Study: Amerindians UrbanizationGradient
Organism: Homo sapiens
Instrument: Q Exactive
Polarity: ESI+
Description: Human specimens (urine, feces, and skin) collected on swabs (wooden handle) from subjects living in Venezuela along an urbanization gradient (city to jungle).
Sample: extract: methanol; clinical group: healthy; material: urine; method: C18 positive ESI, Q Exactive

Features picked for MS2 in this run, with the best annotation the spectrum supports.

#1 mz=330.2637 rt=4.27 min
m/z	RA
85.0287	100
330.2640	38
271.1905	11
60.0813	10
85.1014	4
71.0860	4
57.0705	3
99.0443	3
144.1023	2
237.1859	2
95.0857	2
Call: Lipid: CAR 11:0 (C18H35NO4, [M+H]+).
Fragment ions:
60.0813 C3H10N+
85.0287 C4H5O2+
85.1014 C6H13+
271.1905 C15H27O4+ (C3H9N lost)
330.2640 C18H36NO4+ (precursor)

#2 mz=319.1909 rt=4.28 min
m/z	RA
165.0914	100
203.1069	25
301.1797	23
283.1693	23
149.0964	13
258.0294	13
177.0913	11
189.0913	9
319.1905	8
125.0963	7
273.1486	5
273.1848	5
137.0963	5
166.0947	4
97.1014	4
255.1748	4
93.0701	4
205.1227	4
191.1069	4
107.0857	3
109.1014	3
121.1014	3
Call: The ion is C19H27O4+. (p = 1.00).
Fragment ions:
93.0701 C7H9+
97.1014 C7H13+
125.0963 C8H13O+ (C11H14O3 lost)
137.0963 C9H13O+ (C10H14O3 lost)
149.0964 C10H13O+ (C9H14O3 lost)
165.0914 C10H13O2+ (C9H14O2 lost)
177.0913 C11H13O2+ (C8H14O2 lost)
189.0913 C12H13O2+ (C7H14O2 lost)
203.1069 C13H15O2+ (C6H12O2 lost)
205.1227 C13H17O2+ (C6H10O2 lost)
255.1748 C18H23O+ (CH2O2 + H2O lost)
273.1486 C17H21O3+ (C2H6O lost)
273.1848 C18H25O2+ (CH2O2 lost)
283.1693 C19H23O2+ (2 H2O lost)
301.1797 C19H25O3+ (H2O lost)
319.1905 C19H27O4+ (precursor)

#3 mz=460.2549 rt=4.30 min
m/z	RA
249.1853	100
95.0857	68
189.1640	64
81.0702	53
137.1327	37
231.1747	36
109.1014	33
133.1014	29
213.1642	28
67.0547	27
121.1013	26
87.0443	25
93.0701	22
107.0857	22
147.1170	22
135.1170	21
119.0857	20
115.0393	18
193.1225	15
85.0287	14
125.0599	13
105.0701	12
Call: C22H38NO9+; most likely C22H34O9 as [M+NH4]+. No structure assigned. (p = 0.97).
Fragment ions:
67.0547 C5H7+
81.0702 C6H9+
85.0287 C4H5O2+
87.0443 C4H7O2+
93.0701 C7H9+
95.0857 C7H11+
105.0701 C8H9+
107.0857 C8H11+
109.1014 C8H13+
115.0393 C5H7O3+
119.0857 C9H11+
121.1013 C9H13+
125.0599 C7H9O2+
133.1014 C10H13+
135.1170 C10H15+
137.1327 C10H17+
147.1170 C11H15+
189.1640 C14H21+
193.1225 C12H17O2+
213.1642 C16H21+
231.1747 C16H23O+
249.1853 C16H25O2+

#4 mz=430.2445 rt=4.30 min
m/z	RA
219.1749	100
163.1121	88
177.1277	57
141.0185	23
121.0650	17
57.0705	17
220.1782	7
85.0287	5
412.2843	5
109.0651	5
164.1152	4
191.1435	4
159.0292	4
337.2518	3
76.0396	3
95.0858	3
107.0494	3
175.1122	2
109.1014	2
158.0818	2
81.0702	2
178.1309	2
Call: C21H36NO8+; most likely C21H32O8 as [M+NH4]+. No structure assigned. (p = 0.95).
Fragment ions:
57.0705 C4H9+
85.0287 C4H5O2+
109.0651 C7H9O+
121.0650 C8H9O+
141.0185 C6H5O4+
163.1121 C11H15O+
177.1277 C12H17O+
219.1749 C15H23O+

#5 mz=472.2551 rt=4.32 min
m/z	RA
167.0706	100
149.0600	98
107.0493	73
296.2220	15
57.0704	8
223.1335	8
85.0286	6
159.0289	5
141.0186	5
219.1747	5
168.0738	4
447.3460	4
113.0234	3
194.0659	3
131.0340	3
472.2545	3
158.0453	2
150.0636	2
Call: C23H38NO9+; most likely C23H34O9 as [M+NH4]+. No structure assigned. (p = 0.91).
Fragment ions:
57.0704 C4H9+
85.0286 C4H5O2+
107.0493 C7H7O+
141.0186 C6H5O4+
149.0600 C9H9O2+
159.0289 C6H7O5+
167.0706 C9H11O3+
219.1747 C15H23O+
223.1335 C13H19O3+
296.2220 C17H30NO3+ (C6H8O6 lost)
472.2545 C23H38NO9+ (precursor)
Chance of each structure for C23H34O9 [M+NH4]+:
CC(C)(C)c1cc(CCC(=O)OC2OC(C(=O)O)C(O)C(O)C2O)cc(C(C)(C)C)c1O (in silico), p=19%
other, p=81%

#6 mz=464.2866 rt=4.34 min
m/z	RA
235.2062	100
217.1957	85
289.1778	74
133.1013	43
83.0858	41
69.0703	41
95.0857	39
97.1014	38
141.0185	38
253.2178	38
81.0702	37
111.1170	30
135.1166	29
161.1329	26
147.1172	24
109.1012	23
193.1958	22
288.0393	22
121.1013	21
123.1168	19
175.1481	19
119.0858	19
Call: C22H42NO9+; most likely C22H38O9 as [M+NH4]+. No structure assigned. (p = 0.91).
Fragment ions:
69.0703 C5H9+
81.0702 C6H9+
83.0858 C6H11+
95.0857 C7H11+
97.1014 C7H13+
109.1012 C8H13+
111.1170 C8H15+
119.0858 C9H11+
121.1013 C9H13+
123.1168 C9H15+
133.1013 C10H13+
135.1166 C10H15+
141.0185 C6H5O4+
147.1172 C11H15+
161.1329 C12H17+
175.1481 C13H19+
193.1958 C14H25+
217.1957 C16H25+
235.2062 C16H27O+
253.2178 C16H29O2+

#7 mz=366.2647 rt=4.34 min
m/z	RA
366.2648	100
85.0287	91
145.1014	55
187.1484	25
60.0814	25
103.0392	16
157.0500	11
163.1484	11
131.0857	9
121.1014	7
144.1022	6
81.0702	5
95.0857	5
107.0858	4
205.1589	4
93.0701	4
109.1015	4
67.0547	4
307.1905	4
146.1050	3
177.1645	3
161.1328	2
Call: Level 3: CAR 14:3 | C21H35NO4 | [M+H]+.
Fragment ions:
60.0814 C3H10N+
67.0547 C5H7+
81.0702 C6H9+
85.0287 C4H5O2+
93.0701 C7H9+
95.0857 C7H11+
103.0392 C4H7O3+
107.0858 C8H11+
109.1015 C8H13+
121.1014 C9H13+
131.0857 C10H11+
144.1022 C7H14NO2+
145.1014 C11H13+
157.0500 C7H9O4+
163.1484 C12H19+
187.1484 C14H19+ (C7H17NO4 lost)
205.1589 C14H21O+ (C7H15NO3 lost)
366.2648 C21H36NO4+ (precursor)

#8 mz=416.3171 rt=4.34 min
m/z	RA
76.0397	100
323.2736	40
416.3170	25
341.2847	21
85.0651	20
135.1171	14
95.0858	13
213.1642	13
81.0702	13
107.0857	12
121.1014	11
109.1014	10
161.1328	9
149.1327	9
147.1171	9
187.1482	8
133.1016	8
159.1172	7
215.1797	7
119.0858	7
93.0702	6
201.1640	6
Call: [M+H-H2O]+ of Glycolithocholic acid (C26H43NO4); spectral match. CC(CCC(=O)NCC(=O)O)C1CCC2C3CCC4CC(O)CCC4(C)C3CCC12C.
Fragment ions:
76.0397 C2H6NO2+
81.0702 C6H9+
85.0651 C5H9O+
93.0702 C7H9+
95.0858 C7H11+
107.0857 C8H11+
109.1014 C8H13+
119.0858 C9H11+
121.1014 C9H13+
133.1016 C10H13+
135.1171 C10H15+
147.1171 C11H15+
149.1327 C11H17+
159.1172 C12H15+
161.1328 C12H17+
187.1482 C14H19+
213.1642 C16H21+
215.1797 C16H23+
323.2736 C24H35+ (C2H7NO3 lost)
341.2847 C24H37O+ (C2H5NO2 lost)
416.3170 C26H42NO3+ (precursor)

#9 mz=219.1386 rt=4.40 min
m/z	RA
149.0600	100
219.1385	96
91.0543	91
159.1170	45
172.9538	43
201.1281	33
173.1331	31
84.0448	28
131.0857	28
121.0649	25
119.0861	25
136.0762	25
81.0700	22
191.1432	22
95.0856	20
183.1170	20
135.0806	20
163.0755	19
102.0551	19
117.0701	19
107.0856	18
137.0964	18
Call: The ion is C14H19O2+. (p = 0.99).
Fragment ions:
81.0700 C6H9+ (C8H10O2 lost)
91.0543 C7H7+ (C7H12O2 lost)
95.0856 C7H11+ (C7H8O2 lost)
107.0856 C8H11+ (C6H8O2 lost)
117.0701 C9H9+ (C5H10O2 lost)
119.0861 C9H11+ (C5H8O2 lost)
121.0649 C8H9O+ (C6H10O lost)
131.0857 C10H11+ (C4H8O2 lost)
135.0806 C9H11O+ (C5H8O lost)
137.0964 C9H13O+ (C5H6O lost)
149.0600 C9H9O2+ (C5H10 lost)
159.1170 C12H15+ (C2H4O2 lost)
163.0755 C10H11O2+ (C4H8 lost)
173.1331 C13H17+ (CH2O2 lost)
183.1170 C14H15+ (2 H2O lost)
191.1432 C13H19O+ (CO lost)
201.1281 C14H17O+ (H2O lost)
219.1385 C14H19O2+ (precursor)

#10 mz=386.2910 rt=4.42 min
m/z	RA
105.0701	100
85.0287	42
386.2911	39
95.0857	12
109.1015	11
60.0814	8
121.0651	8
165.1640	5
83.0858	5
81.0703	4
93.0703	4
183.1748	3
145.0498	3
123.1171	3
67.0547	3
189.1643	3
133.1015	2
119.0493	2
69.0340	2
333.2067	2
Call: [M+H]+ of CAR 14:1;O, C21H39NO5 (rule-based lipid annotation).
Fragment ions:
60.0814 C3H10N+
81.0703 C6H9+
83.0858 C6H11+
85.0287 C4H5O2+
95.0857 C7H11+
105.0701 C8H9+
109.1015 C8H13+
121.0651 C8H9O+
165.1640 C12H21+
386.2911 C21H40NO5+ (precursor)

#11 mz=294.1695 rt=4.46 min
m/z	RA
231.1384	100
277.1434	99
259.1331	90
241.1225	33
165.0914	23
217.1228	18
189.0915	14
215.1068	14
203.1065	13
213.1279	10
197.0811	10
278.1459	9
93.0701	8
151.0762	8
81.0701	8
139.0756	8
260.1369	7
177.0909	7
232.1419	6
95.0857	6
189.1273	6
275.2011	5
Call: C16H24NO4+; most likely C16H20O4 as [M+NH4]+. No structure assigned. (p = 0.97).
Fragment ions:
81.0701 C6H9+
93.0701 C7H9+
95.0857 C7H11+ (C9H13NO4 lost)
139.0756 C8H11O2+ (C8H13NO2 lost)
151.0762 C9H11O2+ (C7H13NO2 lost)
165.0914 C10H13O2+ (C6H11NO2 lost)
177.0909 C11H13O2+ (C5H11NO2 lost)
189.0915 C12H13O2+ (C4H11NO2 lost)
189.1273 C13H17O+ (C3H7NO3 lost)
197.0811 C10H13O4+ (C6H11N lost)
203.1065 C13H15O2+ (C3H9NO2 lost)
213.1279 C15H17O+ (CH7NO3 lost)
215.1068 C14H15O2+ (C2H9NO2 lost)
217.1228 C14H17O2+ (C2H7NO2 lost)
231.1384 C15H19O2+ (CH5NO2 lost)
241.1225 C16H17O2+ (2 H2O + NH3 lost)
259.1331 C16H19O3+ (H2O + NH3 lost)
277.1434 C16H21O4+ (NH3 lost)
Chance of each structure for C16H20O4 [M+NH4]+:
CC1=C(C)C(=O)C(CCC2(C)CCC(=O)O2)=C(C)C1=O, p=24%
CC(=CCC1=C(C)C(=O)C(C)=C(C)C1=O)CCC(=O)O, p=16%
other, p=60%

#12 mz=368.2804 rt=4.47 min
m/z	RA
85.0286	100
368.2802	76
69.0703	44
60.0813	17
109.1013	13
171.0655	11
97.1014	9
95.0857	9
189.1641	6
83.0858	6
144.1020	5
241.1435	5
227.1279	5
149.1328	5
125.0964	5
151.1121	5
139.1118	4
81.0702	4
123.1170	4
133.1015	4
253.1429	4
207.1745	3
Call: Level 3: CAR 14:2 | C21H37NO4 | [M+H]+. Double-bond position and branching are not determined.
Fragment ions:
60.0813 C3H10N+
69.0703 C5H9+
83.0858 C6H11+
85.0286 C4H5O2+
95.0857 C7H11+
97.1014 C7H13+
109.1013 C8H13+
125.0964 C8H13O+
139.1118 C9H15O+
144.1020 C7H14NO2+
149.1328 C11H17+
151.1121 C10H15O+
171.0655 C8H11O4+ (C13H27N lost)
189.1641 C14H21+ (C7H17NO4 lost)
227.1279 C12H19O4+ (C9H19N lost)
241.1435 C13H21O4+ (C8H17N lost)
368.2802 C21H38NO4+ (precursor)
